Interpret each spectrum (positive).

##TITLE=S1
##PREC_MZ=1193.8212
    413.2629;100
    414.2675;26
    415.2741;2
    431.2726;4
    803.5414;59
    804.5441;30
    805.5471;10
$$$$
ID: Unassigned. Retention time: 356 s.

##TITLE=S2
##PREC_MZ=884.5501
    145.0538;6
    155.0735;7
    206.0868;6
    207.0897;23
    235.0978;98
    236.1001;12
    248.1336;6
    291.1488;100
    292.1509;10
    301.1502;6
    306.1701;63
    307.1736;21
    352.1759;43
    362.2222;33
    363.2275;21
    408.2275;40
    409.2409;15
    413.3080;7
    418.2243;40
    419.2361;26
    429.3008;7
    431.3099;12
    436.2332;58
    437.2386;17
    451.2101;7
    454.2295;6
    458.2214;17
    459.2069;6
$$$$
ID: Not annotated. Retention time: 348 s.

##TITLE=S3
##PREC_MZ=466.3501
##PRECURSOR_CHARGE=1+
    95.0872;12
    143.0844;23 C11H11+
    145.1025;41
    157.1006;25 C12H13+
    161.1350;15
    169.1005;25 C13H13+
    183.1151;27 C14H15+
    197.1310;15 C15H17+
    199.1520;14
    213.1648;12
    225.1651;40
    231.1771;11
    235.1670;16 C15H23O2+
    251.1792;57 C19H23+
    252.1929;15 C15H26NO2+
    253.1959;22 C19H25+
    269.1916;17
    287.2005;56
    288.2014;14
    301.2113;16
    313.2201;23
    314.2165;13
    353.2390;13
    377.2789;24
    378.2923;16 C27H38O+•
    395.2931;100 C27H39O2+ loss of H9NO3
    396.2893;20 C26H38NO2+ loss of CH10O3
    413.3062;40 C27H41O3+ loss of 2 H2O + NH3
$$$$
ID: Ion C27H48NO5+, likely [M+NH4]+ of C27H44O5; structure open. Likely class: Steroids and steroid derivatives. Retention time: 361 s.
Possible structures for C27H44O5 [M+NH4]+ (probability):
- CC(=CCCC(C)C1CCC2C3C(O)CC4CC(O)CCC4(C)C3CC(O)C12C)C(=O)O, p=0.23
- C=CCC1C(O)C2C(CC(O)C3(C)C(C(C)CCC(=O)O)CCC23)C2(C)CCC(O)CC12, p=0.04
- C=CCC1CC(O)CC2CC(O)C3C(CC(O)C4(C)C(C(C)CCC(=O)O)CCC34)C12C, p=0.03
- not listed, p=0.70

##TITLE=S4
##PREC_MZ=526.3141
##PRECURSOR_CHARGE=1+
    105.0709;16
    109.1009;15 C8H13+
    119.0846;22 C9H11+
    121.1017;20 C9H13+
    133.1012;22 C10H13+
    145.0998;25 C11H13+
    147.1166;45 C11H15+
    149.1309;26 C11H17+
    159.1161;21 C12H15+
    161.1319;60 C12H17+
    163.1488;17
    173.1340;16 C10H21S+
    199.1467;41 C15H19+
    201.1635;40 C15H21+
    213.1611;36 C16H21+
    215.1780;38 C16H23+
    227.1771;19 C17H23+
    229.1607;24 C13H25OS+
    259.1692;17 C17H23O2+
    309.2566;100 C23H33+
    319.2397;17
    327.2672;84 C23H35O+ loss of C5H13NO5S
    328.2739;16 C23H36O+•
    337.2508;55
    338.2548;18
    355.2604;97 C24H35O2+ loss of C4H13NO4S
    356.2654;34
    373.2722;23 C24H37O3+ loss of C4H11NO3S
$$$$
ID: Formula C28H47NO6S ([M+H]+), rings plus double bonds: 6. No structure assigned. Retention time: 360 s.

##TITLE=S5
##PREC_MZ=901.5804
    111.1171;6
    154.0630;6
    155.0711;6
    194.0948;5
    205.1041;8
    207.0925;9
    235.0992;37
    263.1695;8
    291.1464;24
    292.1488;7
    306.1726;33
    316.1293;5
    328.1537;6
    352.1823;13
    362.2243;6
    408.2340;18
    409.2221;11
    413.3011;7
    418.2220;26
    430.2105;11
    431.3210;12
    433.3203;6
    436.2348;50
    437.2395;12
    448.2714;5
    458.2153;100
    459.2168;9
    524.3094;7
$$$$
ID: No confident match or formula. Retention time: 348 s.

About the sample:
The study covers: Homo sapiens, Bacteria
Acquired on: Orbitrap Fusion
Study design: Fecal samples from patients with ulcerative colitis of varying endoscopic severity were profiled by metabolomics and TMT metaproteomics. The design compares severity groups (UC 1 to 5) based on clinical endoscopic scores.
Preparation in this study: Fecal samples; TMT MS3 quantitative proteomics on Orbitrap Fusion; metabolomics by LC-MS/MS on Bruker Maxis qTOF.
Project: UC Severity Multiomics MSV000082094
Repository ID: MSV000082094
